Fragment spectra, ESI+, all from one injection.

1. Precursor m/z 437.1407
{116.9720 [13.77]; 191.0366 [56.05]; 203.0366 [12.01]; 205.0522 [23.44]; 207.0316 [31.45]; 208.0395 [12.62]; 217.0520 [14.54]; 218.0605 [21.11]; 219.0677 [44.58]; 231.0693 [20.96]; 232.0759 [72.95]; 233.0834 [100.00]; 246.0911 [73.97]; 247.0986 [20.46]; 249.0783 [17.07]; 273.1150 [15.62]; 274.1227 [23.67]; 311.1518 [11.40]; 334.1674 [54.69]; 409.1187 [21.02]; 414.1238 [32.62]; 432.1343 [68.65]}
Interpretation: Not annotated. Retention time: 24.9 min.

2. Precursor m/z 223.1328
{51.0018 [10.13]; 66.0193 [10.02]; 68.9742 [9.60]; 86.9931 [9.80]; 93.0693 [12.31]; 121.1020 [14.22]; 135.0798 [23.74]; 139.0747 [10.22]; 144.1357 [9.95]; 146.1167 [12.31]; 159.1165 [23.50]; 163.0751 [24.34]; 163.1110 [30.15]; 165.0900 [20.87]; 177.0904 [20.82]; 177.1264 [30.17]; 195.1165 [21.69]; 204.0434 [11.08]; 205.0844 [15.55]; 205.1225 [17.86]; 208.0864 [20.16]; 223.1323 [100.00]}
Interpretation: Composition C13H19O3+; not identified further. Retention time: 26.6 min.
Fragment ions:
- 93.0693 C7H9+
- 135.0798 C9H11O+
- 139.0747 C8H11O2+
- 159.1165 C12H15+
- 163.0751 C10H11O2+
- 163.1110 C11H15O+
- 165.0900 C10H13O2+
- 177.0904 C11H13O2+
- 177.1264 C12H17O+
- 205.1225 C13H17O2+
- 223.1323 precursor

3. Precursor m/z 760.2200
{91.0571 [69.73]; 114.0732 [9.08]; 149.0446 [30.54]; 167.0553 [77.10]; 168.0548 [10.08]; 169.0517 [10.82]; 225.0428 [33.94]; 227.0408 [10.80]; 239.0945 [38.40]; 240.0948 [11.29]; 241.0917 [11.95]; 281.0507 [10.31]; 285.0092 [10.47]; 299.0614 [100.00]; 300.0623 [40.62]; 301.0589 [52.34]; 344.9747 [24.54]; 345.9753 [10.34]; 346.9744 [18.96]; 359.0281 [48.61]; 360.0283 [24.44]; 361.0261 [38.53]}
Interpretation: No annotation. Retention time: 24.1 min.

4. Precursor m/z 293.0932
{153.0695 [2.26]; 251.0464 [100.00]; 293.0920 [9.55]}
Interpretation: Likely formula C15H17O4P ([M+H]+, ion C15H18O4P+). Likely class: Organic phosphoric acids and derivatives. Retention time: 21.5 min.
Fragment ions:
- 251.0464 C12H12O4P+
- 293.0920 precursor
Structure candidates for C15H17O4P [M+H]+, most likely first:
- 22% Isopropyl diphenyl phosphate, CC(C)OP(=O)(Oc1ccccc1)Oc1ccccc1
- 78% not listed

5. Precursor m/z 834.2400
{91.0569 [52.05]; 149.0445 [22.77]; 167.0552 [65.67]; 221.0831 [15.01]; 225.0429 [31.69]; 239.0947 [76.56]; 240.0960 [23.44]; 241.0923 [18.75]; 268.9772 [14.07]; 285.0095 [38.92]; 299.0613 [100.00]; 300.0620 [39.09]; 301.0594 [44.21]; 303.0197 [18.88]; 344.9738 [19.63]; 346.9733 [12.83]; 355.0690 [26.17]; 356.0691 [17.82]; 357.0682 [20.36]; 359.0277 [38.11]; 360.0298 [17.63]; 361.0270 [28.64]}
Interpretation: Unknown. Retention time: 24.3 min.

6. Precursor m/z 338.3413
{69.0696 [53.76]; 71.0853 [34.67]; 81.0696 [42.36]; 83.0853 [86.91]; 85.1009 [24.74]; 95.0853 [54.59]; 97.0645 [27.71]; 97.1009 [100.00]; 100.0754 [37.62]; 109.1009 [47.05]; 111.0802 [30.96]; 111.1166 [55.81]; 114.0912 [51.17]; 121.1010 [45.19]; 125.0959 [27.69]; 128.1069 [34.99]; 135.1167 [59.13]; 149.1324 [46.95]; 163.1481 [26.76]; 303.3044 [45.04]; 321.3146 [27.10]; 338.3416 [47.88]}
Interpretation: FA 22:1 amide, C22H43NO, [M+H]+ (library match). Retention time: 22.1 min.
Fragment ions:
- 69.0696 C5H9+
- 71.0853 C5H11+
- 81.0696 C6H9+
- 83.0853 C6H11+
- 85.1009 C6H13+
- 95.0853 C7H11+
- 97.0645 C6H9O+
- 97.1009 C7H13+
- 100.0754 C5H10NO+
- 109.1009 C8H13+
- 111.0802 C7H11O+
- 111.1166 C8H15+
- 114.0912 C6H12NO+
- 121.1010 C9H13+
- 125.0959 C8H13O+
- 128.1069 C7H14NO+
- 135.1167 C10H15+
- 149.1324 C11H17+
- 163.1481 C12H19+
- 303.3044 C22H39+
- 321.3146 C22H41O+
- 338.3416 precursor

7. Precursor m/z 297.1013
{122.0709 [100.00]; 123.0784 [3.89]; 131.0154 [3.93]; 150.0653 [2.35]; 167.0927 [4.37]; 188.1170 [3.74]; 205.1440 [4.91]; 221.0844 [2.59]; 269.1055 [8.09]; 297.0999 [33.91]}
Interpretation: Best ion formula, uncertain: C12H17N4O3S+. Retention time: 22.4 min.
Fragment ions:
- 122.0709 C6H8N3+
- 167.0927 C7H11N4O+
- 205.1440 C11H17N4+
- 269.1055 C11H17N4O2S+
- 297.0999 precursor

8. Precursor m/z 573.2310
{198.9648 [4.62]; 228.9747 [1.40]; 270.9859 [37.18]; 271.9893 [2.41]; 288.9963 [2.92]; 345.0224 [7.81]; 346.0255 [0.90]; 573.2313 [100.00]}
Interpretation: Not annotated. Retention time: 24.8 min.

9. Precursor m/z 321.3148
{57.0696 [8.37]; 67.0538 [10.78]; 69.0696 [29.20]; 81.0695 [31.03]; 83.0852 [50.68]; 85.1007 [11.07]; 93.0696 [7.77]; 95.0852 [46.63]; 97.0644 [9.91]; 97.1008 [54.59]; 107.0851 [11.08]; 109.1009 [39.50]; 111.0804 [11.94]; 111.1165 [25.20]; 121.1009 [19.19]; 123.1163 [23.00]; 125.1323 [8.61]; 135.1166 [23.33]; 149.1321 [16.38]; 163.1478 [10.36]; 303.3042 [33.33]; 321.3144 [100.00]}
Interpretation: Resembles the [M+H-H2O]+ spectrum of FA 18:1 (m/z 265.2526); the precursor differs by +C4H8. That gives C22H41O+. Suggests C4H8 more (longer chain). Co-elutes with scan 6, which gives this ion as a fragment: possibly formed in the source. Retention time: 22.2 min.
Fragment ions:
- 57.0696 C4H9+
- 67.0538 C5H7+
- 69.0696 C5H9+
- 81.0695 C6H9+
- 83.0852 C6H11+
- 85.1007 C6H13+
- 93.0696 C7H9+
- 95.0852 C7H11+
- 97.0644 C6H9O+
- 97.1008 C7H13+
- 107.0851 C8H11+
- 109.1009 C8H13+
- 111.0804 C7H11O+
- 111.1165 C8H15+
- 121.1009 C9H13+
- 123.1163 C9H15+
- 125.1323 C9H17+
- 135.1166 C10H15+
- 149.1321 C11H17+
- 163.1478 C12H19+
- 303.3042 C22H39+
- 321.3144 precursor

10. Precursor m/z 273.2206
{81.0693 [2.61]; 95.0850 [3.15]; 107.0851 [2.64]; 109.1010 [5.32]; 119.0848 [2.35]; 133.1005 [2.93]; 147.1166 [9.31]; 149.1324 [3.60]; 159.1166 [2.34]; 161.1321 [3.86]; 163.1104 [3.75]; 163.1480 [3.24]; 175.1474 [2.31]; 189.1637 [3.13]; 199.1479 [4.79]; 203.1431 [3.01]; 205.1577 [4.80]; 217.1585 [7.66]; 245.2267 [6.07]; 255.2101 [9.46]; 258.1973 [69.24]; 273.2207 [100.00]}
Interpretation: Composition C19H29O+; not identified further. Retention time: 20.7 min.
Fragment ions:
- 95.0850 C7H11+
- 109.1010 C8H13+
- 133.1005 C10H13+
- 147.1166 C11H15+
- 149.1324 C11H17+
- 161.1321 C12H17+
- 163.1104 C11H15O+
- 163.1480 C12H19+
- 189.1637 C14H21+
- 199.1479 C15H19+
- 203.1431 C14H19O+
- 205.1577 C14H21O+
- 217.1585 C15H21O+
- 245.2267 C18H29+
- 255.2101 C19H27+
- 258.1973 C18H26O+•
- 273.2207 precursor

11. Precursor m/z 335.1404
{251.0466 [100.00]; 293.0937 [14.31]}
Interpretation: Likely formula C18H23O4P ([M+H]+, ion C18H24O4P+). Retention time: 21.3 min.
Fragment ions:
- 251.0466 C12H12O4P+
- 293.0937 C15H18O4P+
Structure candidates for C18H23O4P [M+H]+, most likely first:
- 6% bis(2-propan-2-ylphenyl) hydrogen phosphate, CC(C)c1ccccc1OP(=O)(O)Oc1ccccc1C(C)C
- 6% bis(4-propan-2-ylphenyl) hydrogen phosphate, CC(C)c1ccc(OP(=O)(O)Oc2ccc(C(C)C)cc2)cc1
- 6% bis(3-propan-2-ylphenyl) hydrogen phosphate, CC(C)c1cccc(OP(=O)(O)Oc2cccc(C(C)C)c2)c1
- 82% not listed

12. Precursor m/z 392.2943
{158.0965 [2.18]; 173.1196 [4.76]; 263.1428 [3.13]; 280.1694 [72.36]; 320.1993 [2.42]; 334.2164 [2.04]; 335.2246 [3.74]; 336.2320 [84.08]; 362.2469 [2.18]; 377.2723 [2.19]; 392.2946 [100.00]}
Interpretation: Likely formula C27H37NO ([M+H]+, ion C27H38NO+). Retention time: 21.7 min.
Fragment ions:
- 280.1694 C19H22NO+
- 336.2320 C23H30NO+
- 392.2946 precursor

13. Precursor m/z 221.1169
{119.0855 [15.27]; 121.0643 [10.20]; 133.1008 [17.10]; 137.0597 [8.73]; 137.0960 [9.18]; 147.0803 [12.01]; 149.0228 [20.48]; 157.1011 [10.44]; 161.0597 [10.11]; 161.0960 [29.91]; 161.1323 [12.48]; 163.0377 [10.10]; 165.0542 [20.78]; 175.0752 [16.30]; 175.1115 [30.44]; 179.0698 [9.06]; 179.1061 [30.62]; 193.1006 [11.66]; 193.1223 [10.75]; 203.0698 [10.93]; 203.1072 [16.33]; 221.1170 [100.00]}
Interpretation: Composition C13H17O3+; not identified further. Retention time: 26.3 min.
Fragment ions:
- 119.0855 C9H11+
- 121.0643 C8H9O+
- 133.1008 C10H13+
- 137.0597 C8H9O2+
- 137.0960 C9H13O+
- 147.0803 C10H11O+
- 149.0228 C8H5O3+
- 157.1011 C12H13+
- 161.0597 C10H9O2+
- 161.0960 C11H13O+
- 163.0377 C9H7O3+
- 165.0542 C9H9O3+
- 175.0752 C11H11O2+
- 175.1115 C12H15O+
- 179.0698 C10H11O3+
- 179.1061 C11H15O2+
- 193.1223 C12H17O2+
- 221.1170 precursor

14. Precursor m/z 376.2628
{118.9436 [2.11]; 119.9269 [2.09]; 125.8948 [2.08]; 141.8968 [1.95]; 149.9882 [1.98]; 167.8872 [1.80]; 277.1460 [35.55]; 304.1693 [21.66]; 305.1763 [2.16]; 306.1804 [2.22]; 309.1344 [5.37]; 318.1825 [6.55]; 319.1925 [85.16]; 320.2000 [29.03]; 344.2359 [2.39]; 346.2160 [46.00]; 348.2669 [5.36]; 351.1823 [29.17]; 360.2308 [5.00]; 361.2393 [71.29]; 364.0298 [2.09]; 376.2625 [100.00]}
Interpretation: Composition C26H34NO+; not identified further. Retention time: 21.0 min.
Fragment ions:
- 277.1460 C19H19NO+•
- 304.1693 C21H22NO+
- 319.1925 C22H25NO+•
- 320.2000 C22H26NO+
- 346.2160 C24H28NO+
- 348.2669 C25H34N+
- 360.2308 C25H30NO+
- 361.2393 C25H31NO+•
- 376.2625 precursor

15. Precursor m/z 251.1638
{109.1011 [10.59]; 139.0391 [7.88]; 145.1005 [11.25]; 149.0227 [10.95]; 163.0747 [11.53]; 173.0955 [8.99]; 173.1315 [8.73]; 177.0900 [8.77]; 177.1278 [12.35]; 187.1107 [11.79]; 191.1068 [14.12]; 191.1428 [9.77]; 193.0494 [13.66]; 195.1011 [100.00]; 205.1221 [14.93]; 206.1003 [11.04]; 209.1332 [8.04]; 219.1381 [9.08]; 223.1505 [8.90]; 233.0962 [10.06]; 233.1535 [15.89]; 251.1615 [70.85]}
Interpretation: Unknown. Retention time: 26.2 min.

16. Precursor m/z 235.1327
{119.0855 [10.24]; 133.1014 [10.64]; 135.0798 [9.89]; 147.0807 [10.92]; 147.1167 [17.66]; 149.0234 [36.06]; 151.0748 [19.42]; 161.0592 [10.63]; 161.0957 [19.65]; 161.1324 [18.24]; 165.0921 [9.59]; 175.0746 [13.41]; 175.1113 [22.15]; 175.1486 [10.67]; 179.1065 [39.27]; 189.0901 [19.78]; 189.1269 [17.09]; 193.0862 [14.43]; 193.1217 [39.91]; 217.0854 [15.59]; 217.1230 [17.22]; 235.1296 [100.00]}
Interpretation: Unknown. Retention time: 25.9 min.

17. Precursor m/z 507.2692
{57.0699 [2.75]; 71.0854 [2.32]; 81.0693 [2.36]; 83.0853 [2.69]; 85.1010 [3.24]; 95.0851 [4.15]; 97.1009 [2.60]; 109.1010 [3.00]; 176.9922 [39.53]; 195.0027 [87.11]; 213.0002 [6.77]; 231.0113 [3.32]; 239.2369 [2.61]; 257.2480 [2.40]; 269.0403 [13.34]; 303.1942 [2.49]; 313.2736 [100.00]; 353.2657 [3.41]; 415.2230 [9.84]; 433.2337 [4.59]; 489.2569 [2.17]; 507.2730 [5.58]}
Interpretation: Lipid LPG 16:0 (C22H45O9P, [M+Na]+); chains and positions are not fixed. Retention time: 24.9 min.
Fragment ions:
- 95.0851 C7H11+
- 176.9922 C3H7NaO5P+
- 195.0027 C3H9NaO6P+
- 313.2736 C19H37O3+
- 415.2230 C21H36O6P+
- 433.2337 C21H38O7P+
- 507.2730 precursor

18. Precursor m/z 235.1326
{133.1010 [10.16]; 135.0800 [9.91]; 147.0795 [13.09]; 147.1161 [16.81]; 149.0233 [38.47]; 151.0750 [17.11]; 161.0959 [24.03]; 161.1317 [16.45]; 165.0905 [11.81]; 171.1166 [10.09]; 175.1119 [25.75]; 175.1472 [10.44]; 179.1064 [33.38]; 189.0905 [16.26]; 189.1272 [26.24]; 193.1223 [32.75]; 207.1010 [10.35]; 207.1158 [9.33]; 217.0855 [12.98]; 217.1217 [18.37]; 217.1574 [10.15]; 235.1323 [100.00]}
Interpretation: Composition C14H19O3+; not identified further. Retention time: 25.6 min.
Fragment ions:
- 133.1010 C10H13+
- 135.0800 C9H11O+
- 147.0795 C10H11O+
- 147.1161 C11H15+
- 149.0233 C8H5O3+
- 151.0750 C9H11O2+
- 161.0959 C11H13O+
- 161.1317 C12H17+
- 165.0905 C10H13O2+
- 171.1166 C13H15+
- 175.1119 C12H15O+
- 179.1064 C11H15O2+
- 189.0905 C12H13O2+
- 189.1272 C13H17O+
- 193.1223 C12H17O2+
- 207.1010 C12H15O3+
- 217.1217 C14H17O2+
- 235.1323 precursor

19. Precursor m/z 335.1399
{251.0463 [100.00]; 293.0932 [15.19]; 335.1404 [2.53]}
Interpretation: Likely formula C18H23O4P ([M+H]+, ion C18H24O4P+). Likely class: Organic phosphoric acids and derivatives. Retention time: 21.0 min.
Fragment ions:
- 251.0463 C12H12O4P+
- 293.0932 C15H18O4P+
- 335.1404 precursor
Structure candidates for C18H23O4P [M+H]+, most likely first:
- 6% bis(2-propan-2-ylphenyl) hydrogen phosphate, CC(C)c1ccccc1OP(=O)(O)Oc1ccccc1C(C)C
- 6% bis(4-propan-2-ylphenyl) hydrogen phosphate, CC(C)c1ccc(OP(=O)(O)Oc2ccc(C(C)C)cc2)cc1
- 6% bis(3-propan-2-ylphenyl) hydrogen phosphate, CC(C)c1cccc(OP(=O)(O)Oc2cccc(C(C)C)c2)c1
- 82% not listed

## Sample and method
Source given for the study: environmental samples
Acquired on: Q Exactive
Preparation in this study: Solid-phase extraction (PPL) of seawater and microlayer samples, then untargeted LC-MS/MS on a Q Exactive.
Setting: seaspray mesocosm
Material: dissolved organic matter
Extract: solid-phase extraction (PPL)
Dataset: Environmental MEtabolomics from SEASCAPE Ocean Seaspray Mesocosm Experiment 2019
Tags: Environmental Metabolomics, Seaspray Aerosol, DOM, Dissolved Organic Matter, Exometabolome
